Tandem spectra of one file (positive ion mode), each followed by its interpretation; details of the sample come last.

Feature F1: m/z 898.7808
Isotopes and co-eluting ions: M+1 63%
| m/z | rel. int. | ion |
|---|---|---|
| 109.1006 | 4 |  |
| 123.1205 | 3 |  |
| 135.1207 | 9 |  |
| 149.1260 | 8 |  |
| 163.1461 | 4 |  |
| 163.1590 | 6 |  |
| 243.2102 | 4 |  |
| 261.2184 | 11 | C18H29O+ |
| 265.2567 | 12 |  |
| 339.2912 | 8 | C21H39O3+ |
| 526.4825 | 3 |  |
| 599.4160 | 3 |  |
| 599.5027 | 100 | C39H67O4+ |
| 600.4286 | 7 |  |
| 600.4977 | 41 | C38H66NO4+ |
| 600.5273 | 15 |  |
| 601.5130 | 33 | C39H69O4+ |
| 602.5091 | 13 | C38H68NO4+ |
| 603.5320 | 63 | C39H71O4+ |
| 604.5303 | 27 | C38H70NO4+ |
| 605.5056 | 4 |  |
| 605.5448 | 7 | C39H73O4+ |
| 605.7709 | 3 |  |
| 864.7172 | 3 |  |
| 881.7161 | 22 |  |
| 881.7700 | 5 |  |
| 882.7548 | 6 | C56H100NO6+ (CH4 lost) |
| 898.7791 | 44 | precursor |
Call: Ion formula C57H104NO6+; adduct and structure open. Class: Glycerolipids. Retention time: 8.3 min. Collision energy 20.

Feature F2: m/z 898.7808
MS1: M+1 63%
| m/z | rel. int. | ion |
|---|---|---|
| 119.0908 | 4 |  |
| 133.1037 | 3 |  |
| 135.1169 | 5 | C10H15+ |
| 145.1017 | 4 | C11H13+ |
| 151.1455 | 4 |  |
| 245.2081 | 12 |  |
| 261.2099 | 6 |  |
| 261.2270 | 4 |  |
| 262.2252 | 4 |  |
| 265.2592 | 7 |  |
| 317.2385 | 5 |  |
| 339.2794 | 7 |  |
| 599.5023 | 100 | C39H67O4+ |
| 600.4556 | 5 | C37H62NO5+ |
| 600.4971 | 40 | C38H66NO4+ |
| 600.5304 | 11 | C39H70NO3+ |
| 601.5176 | 37 | C39H69O4+ |
| 602.5253 | 20 |  |
| 603.5185 | 22 |  |
| 603.5496 | 30 | C36H75O6+ |
| 604.5446 | 39 |  |
| 605.5362 | 4 |  |
| 759.0276 | 5 |  |
| 881.7254 | 5 |  |
| 881.7664 | 11 | C57H101O6+ (NH3 lost) |
| 882.7482 | 9 | C56H100NO6+ (CH4 lost) |
| 882.7839 | 3 |  |
| 898.7743 | 19 |  |
Call: Ion formula C57H104NO6+; adduct and structure open. Class: Glycerolipids. Retention time: 8.3 min. Collision energy 20.

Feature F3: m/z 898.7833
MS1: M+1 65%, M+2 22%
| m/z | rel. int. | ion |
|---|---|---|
| 107.0890 | 2 |  |
| 121.1028 | 6 | C9H13+ |
| 135.1163 | 4 | C10H15+ |
| 135.1266 | 4 |  |
| 149.1270 | 2 |  |
| 159.1200 | 4 |  |
| 224.1802 | 2 |  |
| 247.2517 | 4 |  |
| 261.2224 | 8 | C18H29O+ |
| 263.2541 | 5 |  |
| 293.2924 | 3 |  |
| 339.2778 | 7 |  |
| 339.2963 | 5 |  |
| 599.4163 | 3 |  |
| 599.5012 | 100 | C39H67O4+ |
| 600.4986 | 43 | C38H66NO4+ |
| 601.5065 | 25 |  |
| 601.5265 | 14 |  |
| 601.5430 | 7 | C36H73O6+ |
| 603.5301 | 53 | C39H71O4+ |
| 604.4663 | 2 |  |
| 604.5374 | 22 |  |
| 605.5429 | 3 |  |
| 881.7351 | 7 |  |
| 882.7234 | 10 |  |
| 883.7668 | 5 |  |
| 896.6918 | 2 |  |
| 898.7778 | 9 | precursor |
Call: Ion formula C57H104NO6+; adduct and structure open. Class: Glycerolipids. Retention time: 8.3 min. Collision energy 20.

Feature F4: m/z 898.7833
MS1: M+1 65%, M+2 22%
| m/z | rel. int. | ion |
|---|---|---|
| 125.1004 | 2 |  |
| 135.1140 | 6 |  |
| 137.1315 | 3 |  |
| 145.0963 | 3 |  |
| 165.1664 | 3 |  |
| 317.2408 | 2 |  |
| 339.2897 | 6 | C21H39O3+ |
| 367.2977 | 2 |  |
| 492.4076 | 2 |  |
| 597.1304 | 8 |  |
| 599.5035 | 100 | C39H67O4+ |
| 600.5112 | 57 |  |
| 601.5157 | 27 |  |
| 602.4969 | 4 |  |
| 602.5219 | 5 |  |
| 602.5491 | 4 |  |
| 603.5344 | 42 | C39H71O4+ |
| 604.5317 | 12 | C38H70NO4+ |
| 604.5593 | 7 |  |
| 605.5333 | 6 |  |
| 881.7533 | 14 | C57H101O6+ (NH3 lost) |
| 882.7736 | 7 |  |
| 883.7806 | 3 |  |
| 885.0861 | 14 |  |
| 898.7704 | 6 |  |
| 898.7954 | 14 | precursor |
Call: Lipid: TG 54:5 (C57H100O6, [M+NH4]+). Retention time: 8.3 min. Collision energy 20.

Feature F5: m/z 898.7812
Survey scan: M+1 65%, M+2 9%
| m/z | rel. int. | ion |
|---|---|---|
| 109.1022 | 5 | C8H13+ |
| 112.0815 | 12 |  |
| 121.1021 | 4 |  |
| 123.1128 | 3 |  |
| 135.1200 | 4 |  |
| 149.1350 | 10 |  |
| 157.1009 | 3 |  |
| 233.2216 | 5 |  |
| 243.2069 | 3 |  |
| 261.1910 | 4 |  |
| 261.2260 | 13 |  |
| 262.3180 | 3 |  |
| 265.2577 | 7 |  |
| 317.2506 | 6 | C21H33O2+ |
| 597.4904 | 4 | C39H65O4+ |
| 599.5027 | 100 | C39H67O4+ |
| 600.4487 | 4 |  |
| 600.5110 | 51 |  |
| 601.5237 | 36 | C39H69O4+ |
| 603.5436 | 65 |  |
| 604.5201 | 17 |  |
| 604.5476 | 20 |  |
| 605.5482 | 7 |  |
| 615.6949 | 17 |  |
| 881.7184 | 8 |  |
| 881.7563 | 11 | C57H101O6+ (NH3 lost) |
| 882.7390 | 9 |  |
| 898.7893 | 34 | precursor |
Call: Ion formula C57H104NO6+; adduct and structure open. Class: Glycerolipids. Retention time: 8.4 min. Collision energy 20.

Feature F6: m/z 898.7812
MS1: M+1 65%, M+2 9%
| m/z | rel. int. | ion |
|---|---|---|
| 107.0890 | 6 |  |
| 109.1040 | 7 |  |
| 121.0984 | 6 |  |
| 145.1036 | 6 |  |
| 163.1440 | 5 |  |
| 191.1918 | 6 |  |
| 261.2135 | 10 |  |
| 261.2273 | 5 |  |
| 263.2283 | 6 |  |
| 263.2388 | 5 | C18H31O+ |
| 265.2514 | 7 | C18H33O+ |
| 317.2424 | 5 |  |
| 592.0615 | 5 |  |
| 597.4955 | 13 |  |
| 599.5046 | 100 | C39H67O4+ |
| 600.5060 | 64 |  |
| 601.4779 | 5 | C38H65O5+ |
| 601.5129 | 69 | C39H69O4+ |
| 602.4696 | 6 |  |
| 602.4897 | 6 |  |
| 602.5244 | 6 |  |
| 603.5308 | 60 | C39H71O4+ |
| 604.5226 | 23 |  |
| 604.5461 | 26 | C35H74NO6+ |
| 881.7481 | 12 |  |
| 881.7914 | 9 |  |
| 882.7797 | 7 |  |
| 898.7866 | 59 | precursor |
Call: Ion formula C57H104NO6+; adduct and structure open. Class: Glycerolipids. Retention time: 8.4 min. Collision energy 20.

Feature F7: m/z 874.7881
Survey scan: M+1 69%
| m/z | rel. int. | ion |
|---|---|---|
| 107.0906 | 5 |  |
| 123.1142 | 3 |  |
| 135.1211 | 4 |  |
| 137.1346 | 4 |  |
| 149.1373 | 7 |  |
| 245.2200 | 3 |  |
| 263.2382 | 7 | C18H31O+ |
| 311.2555 | 3 |  |
| 339.2813 | 7 |  |
| 575.4908 | 58 |  |
| 575.5179 | 41 |  |
| 576.5031 | 36 | C36H66NO4+ |
| 577.5045 | 100 |  |
| 578.4962 | 24 |  |
| 578.5264 | 7 |  |
| 579.5239 | 4 |  |
| 601.5259 | 88 |  |
| 601.6679 | 6 | C43H85+ |
| 602.5190 | 39 | C38H68NO4+ |
| 602.5358 | 14 | C35H72NO6+ |
| 603.4955 | 4 |  |
| 603.5251 | 13 |  |
| 603.5553 | 6 | C36H75O6+ |
| 604.5310 | 6 |  |
| 655.2701 | 4 |  |
| 664.5610 | 5 |  |
| 857.7578 | 14 | C55H101O6+ (NH3 lost) |
| 874.7822 | 17 | precursor |
Call: Ion formula C55H104NO6+; adduct and structure open. Class: Glycerolipids. Retention time: 8.5 min. Collision energy 20.

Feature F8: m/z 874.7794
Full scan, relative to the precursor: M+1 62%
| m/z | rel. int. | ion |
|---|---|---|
| 106.0713 | 4 |  |
| 239.2384 | 4 |  |
| 245.2200 | 5 |  |
| 245.2353 | 5 |  |
| 263.2280 | 5 |  |
| 263.2423 | 11 |  |
| 313.2708 | 6 | C19H37O3+ |
| 338.6968 | 9 |  |
| 339.2870 | 4 |  |
| 446.4090 | 9 |  |
| 575.4882 | 84 |  |
| 575.5107 | 57 |  |
| 576.4775 | 8 |  |
| 576.5195 | 37 | C33H70NO6+ |
| 577.4778 | 9 | C36H65O5+ |
| 577.5194 | 100 | C37H69O4+ |
| 578.4646 | 7 |  |
| 578.5137 | 24 | C36H68NO4+ |
| 578.5432 | 10 |  |
| 579.5244 | 4 |  |
| 579.5477 | 5 |  |
| 601.5229 | 74 | C39H69O4+ |
| 602.4995 | 15 |  |
| 602.5295 | 21 |  |
| 603.5175 | 20 |  |
| 604.5201 | 7 |  |
| 857.7493 | 8 |  |
| 874.7753 | 42 |  |
Call: Ion formula C55H104NO6+; adduct and structure open. Class: Glycerolipids. Retention time: 8.5 min. Collision energy 20.

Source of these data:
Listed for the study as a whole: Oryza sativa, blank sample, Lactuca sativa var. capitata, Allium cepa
Instrument: Waters Xevo G2 Q-Tof
Sample: tissue: fruit storage parenchyma(fruit flesh); organism: Ananas comosus
Study: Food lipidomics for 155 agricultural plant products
